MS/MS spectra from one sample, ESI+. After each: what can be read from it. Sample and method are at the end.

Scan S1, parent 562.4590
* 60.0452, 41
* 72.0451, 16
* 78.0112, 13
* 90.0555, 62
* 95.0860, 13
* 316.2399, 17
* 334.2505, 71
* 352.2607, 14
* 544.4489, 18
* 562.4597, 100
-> Best formula C31H64NO5P as [M+H]+; not identified further. Eluted at 7.5 min.
Annotated peaks: 562.4597 precursor; 544.4489 C31H63NO4P+ (loss of H2O); 352.2607 C17H39NO4P+; 334.2505 C17H37NO3P+; 95.0860 C7H11+; 90.0555 C3H8NO2+; 72.0451 C3H6NO+; 60.0452 C2H6NO+

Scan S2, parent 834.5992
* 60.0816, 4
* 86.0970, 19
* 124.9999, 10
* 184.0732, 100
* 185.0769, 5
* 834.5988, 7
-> phosphatidylcholine; PC 40:6; C48H84NO8P; [M+H]+. Eluted at 7.5 min.
Annotated peaks: 834.5988 precursor; 124.9999 C2H6O4P+; 86.0970 C5H12N+; 60.0816 C3H10N+

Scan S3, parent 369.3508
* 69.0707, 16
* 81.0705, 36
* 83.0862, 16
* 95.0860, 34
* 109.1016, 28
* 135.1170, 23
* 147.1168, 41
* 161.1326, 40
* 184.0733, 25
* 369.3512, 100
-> Formula only (level 4): ion C27H45+; adduct uncertain. Eluted at 7.5 min.
Annotated peaks: 369.3512 precursor; 161.1326 C12H17+; 147.1168 C11H15+; 135.1170 C10H15+; 109.1016 C8H13+; 95.0860 C7H11+; 83.0862 C6H11+; 81.0705 C6H9+; 69.0707 C5H9+

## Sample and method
Sample origin: Homo sapiens
Material: plasma
Extract: chloroform/methanol (2:1)
Title: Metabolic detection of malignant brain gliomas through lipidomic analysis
Keywords: Malignant brain gliomas, Lipidomics
